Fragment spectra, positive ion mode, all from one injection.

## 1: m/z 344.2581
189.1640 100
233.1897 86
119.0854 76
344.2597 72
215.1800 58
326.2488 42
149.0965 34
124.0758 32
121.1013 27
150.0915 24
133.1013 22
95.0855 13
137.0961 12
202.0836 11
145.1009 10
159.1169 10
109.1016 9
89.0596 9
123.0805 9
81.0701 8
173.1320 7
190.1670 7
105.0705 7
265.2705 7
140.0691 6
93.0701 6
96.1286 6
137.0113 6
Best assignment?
Ion formula C22H34NO2+; adduct and structure open. (p = 0.98). Eluted at 404 s.

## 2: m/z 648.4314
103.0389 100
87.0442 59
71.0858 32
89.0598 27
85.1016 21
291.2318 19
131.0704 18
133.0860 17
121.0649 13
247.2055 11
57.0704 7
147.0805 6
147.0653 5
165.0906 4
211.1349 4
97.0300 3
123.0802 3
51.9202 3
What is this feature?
Ion C33H62NO11+, likely [M+NH4]+ of C33H58O11; structure open. Likely class: Phenol ethers. (p = 0.98). Eluted at 404 s.
Candidates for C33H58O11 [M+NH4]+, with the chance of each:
CCCCCCCCCc1ccc(OCCOCCOCCOCCOCCOCCOCCOCCOCC(=O)O)cc1 (in silico), p=0.11
CCC(C)CCC(CC)c1ccc(OCCOCCOCCOCCOCCOCCOCCOCCOCC(=O)O)cc1, p=0.05
other, p=0.84

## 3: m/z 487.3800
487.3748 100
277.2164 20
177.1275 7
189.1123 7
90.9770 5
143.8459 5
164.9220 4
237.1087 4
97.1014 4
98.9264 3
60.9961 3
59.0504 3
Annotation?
Unassigned. Eluted at 405 s.

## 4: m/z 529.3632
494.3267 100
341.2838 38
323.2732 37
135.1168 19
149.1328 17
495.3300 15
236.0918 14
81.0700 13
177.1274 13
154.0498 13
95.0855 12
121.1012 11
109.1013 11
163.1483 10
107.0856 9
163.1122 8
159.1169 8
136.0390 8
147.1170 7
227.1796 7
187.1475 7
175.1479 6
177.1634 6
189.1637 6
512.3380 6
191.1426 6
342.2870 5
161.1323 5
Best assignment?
Ion C31H49N2O5+, likely [M+NH4]+ of C31H45NO5; structure open. Likely class: Steroids and steroid derivatives. (p = 0.92). Eluted at 406 s.
Candidates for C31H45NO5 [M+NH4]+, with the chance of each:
CC(CCC(=O)Nc1ccc(O)c(C(=O)O)c1)C1CCC2C3CCC4CC(O)CCC4(C)C3CCC12C (in silico), p=0.15
CC(CCC(=O)Nc1ccc(O)c(C(=O)O)c1)C1CCC2C3C(O)CC4CCCCC4(C)C3CCC12C, p=0.06
other, p=0.79

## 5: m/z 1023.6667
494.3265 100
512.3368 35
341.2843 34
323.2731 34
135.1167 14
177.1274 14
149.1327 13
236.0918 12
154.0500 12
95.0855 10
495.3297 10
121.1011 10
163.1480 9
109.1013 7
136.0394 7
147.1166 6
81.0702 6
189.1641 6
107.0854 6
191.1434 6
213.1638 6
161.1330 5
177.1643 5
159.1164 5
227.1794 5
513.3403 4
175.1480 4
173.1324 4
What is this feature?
Ion formula C62H91N2O10+; adduct and structure open. Likely class: Steroids and steroid derivatives. (p = 0.93). Eluted at 406 s.

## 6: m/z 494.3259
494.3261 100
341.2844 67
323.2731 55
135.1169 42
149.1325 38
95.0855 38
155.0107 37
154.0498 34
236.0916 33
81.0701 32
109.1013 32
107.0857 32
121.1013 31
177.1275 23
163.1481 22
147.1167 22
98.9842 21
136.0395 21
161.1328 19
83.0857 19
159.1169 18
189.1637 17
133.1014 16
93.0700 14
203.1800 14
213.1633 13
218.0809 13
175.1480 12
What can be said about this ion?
Best ion formula, uncertain: C31H44NO4+. (p = 0.81) Co-elutes with scan 4, which gives this ion as a fragment: possibly formed in the source. Eluted at 406 s.

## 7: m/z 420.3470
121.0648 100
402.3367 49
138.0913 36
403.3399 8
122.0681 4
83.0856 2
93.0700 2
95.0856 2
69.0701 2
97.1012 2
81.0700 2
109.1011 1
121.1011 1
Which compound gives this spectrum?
Ion C26H46NO3+, likely [M+H]+ of C26H45NO3; structure open. Likely class: Phenols. (p = 0.99). Eluted at 407 s.
Candidates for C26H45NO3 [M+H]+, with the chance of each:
12-hydroxy-N-[2-(4-hydroxyphenyl)ethyl]octadecanamide, CCCCCCC(O)CCCCCCCCCCC(=O)NCCc1ccc(O)cc1, p=0.24
CCCCCCCCCC(O)CCCCCCCC(=O)NCCc1ccc(O)cc1 (in silico), p=0.03
other, p=0.73

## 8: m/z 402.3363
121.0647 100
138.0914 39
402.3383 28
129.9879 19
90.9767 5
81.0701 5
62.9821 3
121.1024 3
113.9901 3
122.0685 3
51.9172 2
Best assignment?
Ion formula C26H44NO2+; adduct and structure open. Likely class: Phenols. (p = 1.00) May be an in-source fragment of scan 7. Eluted at 408 s.

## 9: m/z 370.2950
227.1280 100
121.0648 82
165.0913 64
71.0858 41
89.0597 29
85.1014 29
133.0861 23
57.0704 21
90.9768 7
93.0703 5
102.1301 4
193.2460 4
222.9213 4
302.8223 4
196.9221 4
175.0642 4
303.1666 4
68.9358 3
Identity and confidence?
Ion C21H40NO4+, likely [M+NH4]+ of C21H36O4; structure open. (p = 0.98). Eluted at 409 s.
Candidates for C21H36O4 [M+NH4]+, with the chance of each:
CCCCCCC(C)(C)c1ccc(OCCOCCOCCO)cc1, p=0.30
other, p=0.70

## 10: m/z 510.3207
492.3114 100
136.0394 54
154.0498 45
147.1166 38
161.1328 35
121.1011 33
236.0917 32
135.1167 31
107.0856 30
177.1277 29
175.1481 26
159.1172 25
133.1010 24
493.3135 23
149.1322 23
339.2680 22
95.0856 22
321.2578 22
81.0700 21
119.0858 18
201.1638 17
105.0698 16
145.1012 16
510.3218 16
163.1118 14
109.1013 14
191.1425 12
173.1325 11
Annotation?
Best ion formula, uncertain: C31H44NO5+. (p = 0.78). Eluted at 410 s.

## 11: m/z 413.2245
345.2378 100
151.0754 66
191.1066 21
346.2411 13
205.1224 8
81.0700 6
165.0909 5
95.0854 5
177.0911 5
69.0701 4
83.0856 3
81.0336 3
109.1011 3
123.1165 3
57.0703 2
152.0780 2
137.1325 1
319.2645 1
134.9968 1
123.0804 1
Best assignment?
Unknown. Eluted at 410 s.

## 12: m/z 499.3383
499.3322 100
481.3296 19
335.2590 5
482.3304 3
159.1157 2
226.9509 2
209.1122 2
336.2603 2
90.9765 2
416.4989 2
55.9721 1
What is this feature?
Unassigned. Eluted at 410 s.

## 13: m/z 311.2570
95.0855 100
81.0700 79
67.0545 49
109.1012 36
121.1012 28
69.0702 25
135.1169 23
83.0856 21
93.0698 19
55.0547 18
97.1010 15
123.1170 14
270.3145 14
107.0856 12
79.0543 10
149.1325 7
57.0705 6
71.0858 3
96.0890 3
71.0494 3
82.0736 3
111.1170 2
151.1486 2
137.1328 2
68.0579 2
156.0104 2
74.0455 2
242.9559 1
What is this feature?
Ion formula C19H35O3+; adduct and structure open. Likely class: Fatty Acyls. (p = 1.00). Eluted at 411 s.

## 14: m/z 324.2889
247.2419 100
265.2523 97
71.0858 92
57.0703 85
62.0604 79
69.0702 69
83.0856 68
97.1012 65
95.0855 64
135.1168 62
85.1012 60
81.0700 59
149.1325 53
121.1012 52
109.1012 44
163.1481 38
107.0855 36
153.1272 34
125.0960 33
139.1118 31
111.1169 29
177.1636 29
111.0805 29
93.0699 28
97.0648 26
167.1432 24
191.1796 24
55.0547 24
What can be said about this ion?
N-acylethanolamine; NAE 18:2; C20H37NO2; [M+H]+. Double-bond position and branching are not determined. Eluted at 411 s.

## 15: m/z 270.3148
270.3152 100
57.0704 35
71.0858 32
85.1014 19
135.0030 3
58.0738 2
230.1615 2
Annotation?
Ion formula C18H40N+; adduct and structure open. Likely class: Organonitrogen compounds. (p = 1.00). Eluted at 412 s.

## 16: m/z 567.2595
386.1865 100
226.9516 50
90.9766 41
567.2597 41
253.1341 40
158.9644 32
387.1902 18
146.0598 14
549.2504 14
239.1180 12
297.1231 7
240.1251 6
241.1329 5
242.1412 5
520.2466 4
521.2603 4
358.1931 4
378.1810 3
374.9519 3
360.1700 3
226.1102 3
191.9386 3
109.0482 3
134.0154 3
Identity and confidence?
Unassigned. Eluted at 413 s.

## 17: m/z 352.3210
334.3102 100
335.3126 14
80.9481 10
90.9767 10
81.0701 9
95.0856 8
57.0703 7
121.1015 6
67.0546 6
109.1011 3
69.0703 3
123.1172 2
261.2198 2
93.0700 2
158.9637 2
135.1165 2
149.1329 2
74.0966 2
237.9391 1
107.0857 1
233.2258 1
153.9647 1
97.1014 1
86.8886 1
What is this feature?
Ion formula C22H42NO2+; adduct and structure open. (p = 0.98). Eluted at 413 s.

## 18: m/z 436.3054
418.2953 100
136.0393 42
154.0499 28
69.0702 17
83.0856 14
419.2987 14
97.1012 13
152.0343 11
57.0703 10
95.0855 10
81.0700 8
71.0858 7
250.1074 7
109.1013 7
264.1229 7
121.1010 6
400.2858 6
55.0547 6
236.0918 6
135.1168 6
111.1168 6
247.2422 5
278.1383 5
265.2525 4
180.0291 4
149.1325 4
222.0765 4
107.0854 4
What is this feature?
Ion formula C25H42NO5+; adduct and structure open. Likely class: Benzene and substituted derivatives. (p = 1.00). Eluted at 414 s.

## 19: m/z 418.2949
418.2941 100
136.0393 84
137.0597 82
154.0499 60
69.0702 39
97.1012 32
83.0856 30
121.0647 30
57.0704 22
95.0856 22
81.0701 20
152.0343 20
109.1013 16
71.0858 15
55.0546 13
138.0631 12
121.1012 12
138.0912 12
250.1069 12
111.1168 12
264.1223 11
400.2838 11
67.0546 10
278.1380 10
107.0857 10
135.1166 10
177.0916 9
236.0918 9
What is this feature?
Ion formula C25H40NO4+; adduct and structure open. Likely class: Benzene and substituted derivatives. (p = 1.00). Eluted at 414 s.

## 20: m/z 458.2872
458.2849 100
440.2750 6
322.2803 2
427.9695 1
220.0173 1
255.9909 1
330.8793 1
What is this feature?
No confident match or formula. Eluted at 414 s.

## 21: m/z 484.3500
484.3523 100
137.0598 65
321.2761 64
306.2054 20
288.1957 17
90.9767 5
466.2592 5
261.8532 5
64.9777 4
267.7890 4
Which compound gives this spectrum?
No confident match or formula. Eluted at 416 s.

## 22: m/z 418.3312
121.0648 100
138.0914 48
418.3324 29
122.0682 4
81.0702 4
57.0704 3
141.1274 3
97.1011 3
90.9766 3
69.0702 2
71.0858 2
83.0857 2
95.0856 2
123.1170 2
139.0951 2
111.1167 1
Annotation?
Ion C26H44NO3+, likely [M+H]+ of C26H43NO3; structure open. Likely class: Phenols. (p = 0.81). Eluted at 417 s.

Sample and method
Sample origin: Homo sapiens
Acquired on: Q Exactive
Preparation in this study: Stool (about 30 mg) extracted; C18 reversed-phase LC-MS/MS, positive mode, Q Exactive; 5 µL injection.
Method: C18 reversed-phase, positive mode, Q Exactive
Material: feces
Clinical group: inflammatory bowel disease
Project: SEED - Hyperbaric
Keywords: stool
